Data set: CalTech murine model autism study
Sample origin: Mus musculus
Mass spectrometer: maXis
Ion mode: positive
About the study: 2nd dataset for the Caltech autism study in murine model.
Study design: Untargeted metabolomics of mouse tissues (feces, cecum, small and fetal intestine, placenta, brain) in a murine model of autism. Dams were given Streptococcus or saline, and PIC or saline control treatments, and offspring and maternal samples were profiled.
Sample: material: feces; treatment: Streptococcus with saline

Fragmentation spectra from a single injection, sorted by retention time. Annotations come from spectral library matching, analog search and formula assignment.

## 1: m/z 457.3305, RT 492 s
121.1022 [107]
135.1170 [100] (C10H15+)
147.1150 [131]
149.1325 [321] (C11H17+)
173.1334 [147]
175.1469 [104] (C13H19+)
177.1618 [343]
189.1645 [295]
199.1453 [114]
203.1773 [269] (C15H23+)
439.3189 [1000] (C29H43O3+ (H2O lost))
440.3255 [107] (C29H44O3+•)
455.3198 [122]
457.3367 [180]
Best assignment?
Composition C29H45O4+; not identified further.

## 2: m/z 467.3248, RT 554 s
130.0642 [122] (C9H8N+)
132.0809 [77] (C9H10N+)
146.0602 [198] (C9H8NO+)
159.0925 [227]
183.0423 [178]
188.0704 [1000] (C11H10NO2+)
189.0757 [107]
205.0954 [451] (C11H13N2O2+)
206.0982 [95]
339.2881 [139]
447.3716 [71]
465.2837 [64]
465.3384 [117]
467.3247 [493] (C29H43N2O3+ (precursor))
Best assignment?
Tentative: FA 18:2 amide of tryptophan (C29H42N2O3, [M+H]+). Class: N-acyl amide.

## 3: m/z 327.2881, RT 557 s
81.0691 [196] (C6H9+)
83.0851 [339] (C6H11+)
95.0847 [277] (C7H11+)
97.1010 [360] (C7H13+)
109.1012 [214] (C8H13+)
111.1158 [216] (C8H15+)
135.1154 [172] (C10H15+)
149.1301 [171]
163.1477 [132] (C12H19+)
245.2253 [409]
263.2359 [1000] (C18H31O+ (C2H8O2 lost))
264.2385 [143]
281.2468 [945] (C18H33O2+ (C2H6O lost))
327.2884 [345] (C20H39O3+ (precursor))
Identity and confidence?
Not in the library, but it fragments like FA 18:1 ethyl ester offset by +15.9949 = +O. That gives C20H38O3 ([M+H]+). The scaffold is a hypothesis.

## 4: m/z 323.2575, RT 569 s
81.0335 [115] (C5H5O+)
95.0480 [109] (C6H7O+)
99.0769 [113]
119.0860 [111]
135.1162 [96] (C10H15+)
147.1155 [161] (C11H15+)
151.1073 [220]
165.1164 [117]
277.2154 [1000] (C18H29O2+ (C2H6O lost))
278.2235 [122] (C18H30O2+•)
281.2410 [104]
290.2256 [120]
317.1975 [137]
323.2551 [333] (C20H35O3+ (precursor))
Best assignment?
Composition C20H35O3+; not identified further.

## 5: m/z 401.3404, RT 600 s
111.1151 [45]
137.0587 [1000] (C8H9O2+)
138.0626 [96]
151.0751 [72] (C9H11O2+)
163.0751 [108] (C10H11O2+)
177.0900 [316] (C11H13O2+)
191.1046 [106] (C12H15O2+)
275.2011 [60]
401.3380 [122] (C27H45O2+ (precursor))
What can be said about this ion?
Composition C27H45O2+; not identified further. Likely class: Prenol lipids.

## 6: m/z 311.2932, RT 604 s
81.0700 [59] (C6H9+)
83.0859 [74] (C6H11+)
95.0861 [65]
97.0996 [68]
109.1009 [61] (C8H13+)
111.0798 [59] (C7H11O+)
121.1006 [68] (C9H13+)
135.1167 [116] (C10H15+)
149.1326 [115] (C11H17+)
247.2403 [382] (C18H31+ (C2H8O2 lost))
248.2450 [60]
265.2514 [535] (C18H33O+ (C2H6O lost))
266.2537 [118]
311.2940 [1000] (C20H39O2+ (precursor))
Which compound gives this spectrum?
Likely formula C20H38O2 ([M+H]+, ion C20H39O2+). Likely class: Fatty Acyls.

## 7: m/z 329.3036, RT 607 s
83.0851 [101] (C6H11+)
95.0839 [65]
97.1013 [100] (C7H13+)
107.0875 [59]
121.1003 [116] (C9H13+)
123.1142 [44]
135.1172 [157]
149.1321 [115] (C11H17+)
247.2418 [233] (C18H31+ (C2H10O3 lost))
248.2438 [56]
265.2526 [322] (C18H33O+ (C2H8O2 lost))
266.2556 [94]
311.2931 [1000] (C20H39O2+ (H2O lost))
312.2968 [220]
Annotation?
Likely formula C20H40O3 ([M+H]+, ion C20H41O3+). Likely class: Fatty Acyls.
Structure candidates for C20H40O3 [M+H]+, most likely first: ethyl 12-hydroxyoctadecanoate, CCCCCCC(O)CCCCCCCCCCC(=O)OCC, p=9%; ethyl 10-hydroxyoctadecanoate, CCCCCCCCC(O)CCCCCCCCC(=O)OCC, p=7%; ethyl 9-hydroxyoctadecanoate, CCCCCCCCCC(O)CCCCCCCC(=O)OCC, p=6%; none of these, p=78%

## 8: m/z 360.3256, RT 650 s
79.0528 [23]
81.0707 [19]
99.1173 [19] (C7H15+)
103.0508 [24]
105.0695 [230] (C8H9+)
106.0714 [19]
120.0809 [19] (C8H10N+)
122.0950 [212] (C8H12N+)
217.0090 [27]
237.0974 [32]
240.9861 [22]
257.2438 [23]
303.2230 [20]
360.3255 [1000] (C24H42NO+ (precursor))
Identity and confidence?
Likely formula C24H41NO ([M+H]+, ion C24H42NO+).
Structure candidates for C24H41NO [M+H]+, most likely first: C16 0 N-Acyl 2-phenylethylamine, CCCCCCCCCCCCCCCC(=O)NCCc1ccccc1, p=10%; none of these, p=90%

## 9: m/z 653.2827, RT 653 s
109.1015 [72] (C8H13+)
182.1185 [109] (C7H17FNO3+)
187.1159 [70]
235.1891 [72] (C12H27O4+)
239.0363 [92]
352.9955 [97]
409.0531 [159] (C22H10F3NO4+•)
542.1614 [84] (C28H25F3N2O6+•)
597.2167 [380] (C32H32F3N2O6+ (C4H8 lost))
598.2244 [89] (C32H33F3N2O6+•)
650.1326 [99]
650.4672 [75]
651.4326 [109]
653.2800 [1000] (C36H40F3N2O6+ (precursor))
Identity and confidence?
Formula only (level 4): C36H39F3N2O6, [M+H]+.

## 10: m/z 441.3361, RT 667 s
81.0700 [201] (C6H9+)
83.0851 [178] (C6H11+)
95.0855 [475] (C7H11+)
109.1077 [143]
135.1159 [181] (C10H15+)
137.1307 [149]
149.1301 [169]
165.0910 [612] (C10H13O2+)
203.1128 [227]
205.1218 [233] (C13H17O2+)
231.1328 [187]
287.1993 [178] (C19H27O2+)
423.2661 [146]
423.3232 [1000] (C29H43O2+ (H2O lost))
Identity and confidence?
Composition C29H45O3+; not identified further.
Structure candidates for C29H44O3 [M+H]+, most likely first: Vatiquinone, CC(C)=CCCC(C)=CCCC(C)=CCCC(C)(O)CCC1=C(C)C(=O)C(C)=C(C)C1=O, p=32%; 13'-hydroxy-alpha-tocotrienol, CC(=CCCC(C)=CCCC(C)=CCCC1(C)CCc2c(C)c(O)c(C)c(C)c2O1)CO, p=8%; none of these, p=60%

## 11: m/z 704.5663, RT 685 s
252.2680 [91] (C17H34N+)
254.2499 [57]
266.2828 [56] (C18H36N+)
270.2787 [137] (C17H36NO+)
284.2932 [52] (C18H38NO+)
288.2935 [41]
506.4926 [78] (C33H64NO2+)
524.5034 [490] (C33H66NO3+)
525.5065 [134]
542.5139 [1000] (C33H68NO4+)
543.5190 [317]
544.5207 [70]
704.5657 [130] (C39H78NO9+ (precursor))
What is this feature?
Likely formula C39H77NO9 ([M+H]+, ion C39H78NO9+). Likely class: Sphingolipids.

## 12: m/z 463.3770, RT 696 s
85.1005 [36] (C6H13+)
125.0582 [40] (C7H9O2+)
127.0747 [86] (C7H11O2+)
139.0743 [305] (C8H11O2+)
140.0793 [40]
165.0889 [31]
177.0895 [48] (C11H13O2+)
319.2981 [31] (C22H39O+)
347.3331 [59]
417.3711 [41] (C28H49O2+ (CH2O2 lost))
418.3781 [50] (C28H50O2+•)
445.3657 [156] (C29H49O3+ (H2O lost))
446.3683 [43]
463.3765 [1000] (C29H51O4+ (precursor))
Which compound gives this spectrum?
Composition C29H51O4+; not identified further.

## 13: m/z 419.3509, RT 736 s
125.0600 [43] (C7H9O2+)
153.0538 [716] (C8H9O3+)
154.0561 [40]
419.3511 [1000] (C27H47O3+ (precursor))
Identity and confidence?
Likely formula C27H46O3 ([M+H]+, ion C27H47O3+).
Structure candidates for C27H46O3 [M+H]+, most likely first: CCCCCCCCCCCCCCCCCCCCC1=CC(=O)C=C(OC)C1=O (in silico), p=8%; COc1c(O)cc(O)cc1CCC(C)CCCC(C)CCCC(C)CCC=C(C)C, p=4%; none of these, p=88%

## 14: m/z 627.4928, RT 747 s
106.0494 [228] (C3H8NO3+)
145.0613 [252]
237.2201 [646] (C16H29O+)
238.2227 [195]
266.2490 [224]
294.2417 [765] (C18H32NO2+)
295.2447 [210]
312.2504 [224] (C18H34NO3+)
316.2460 [213] (C17H34NO4+)
399.2857 [495] (C21H39N2O5+)
522.4507 [216] (C32H60NO4+)
609.4860 [393]
625.4831 [468]
627.4926 [1000] (C35H67N2O7+ (precursor))
Identity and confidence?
Likely formula C35H66N2O7 ([M+H]+, ion C35H67N2O7+). Likely class: Carboxylic acids and derivatives.
Structure candidates for C35H66N2O7 [M+H]+, most likely first: NAGlySer 14:0/16:0, CCCCCCCCCCCCCC(=O)OC(CCCCCCCC)CCCCCCC(=O)NCC(=O)NC(CO)C(=O)O, p=8%; CCCCCCCCCCCCCC(=O)OC(CCCCCCCCCCCCC)CC(=O)NCC(=O)NC(CO)C(=O)O (in silico), p=4%; CC(C)CCCCCCCCCCC(=O)OC(CCCCCCCCCCC(C)C)CC(=O)NCC(=O)NC(CO)C(=O)O (in silico), p=4%; none of these, p=84%

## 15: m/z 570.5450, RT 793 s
266.2822 [100] (C18H36N+)
267.2807 [33]
268.2643 [51]
284.2922 [185] (C18H38NO+)
285.2946 [36]
326.3065 [43]
534.5231 [52] (C35H68NO2+ (2 H2O lost))
535.5268 [40]
552.4777 [37]
552.5339 [318] (C35H70NO3+ (H2O lost))
553.5427 [146]
567.5768 [33]
568.5707 [110]
570.5442 [1000] (C35H72NO4+ (precursor))
Which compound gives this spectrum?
[M+H]+ of Cer 35:0;O3, C35H71NO4.
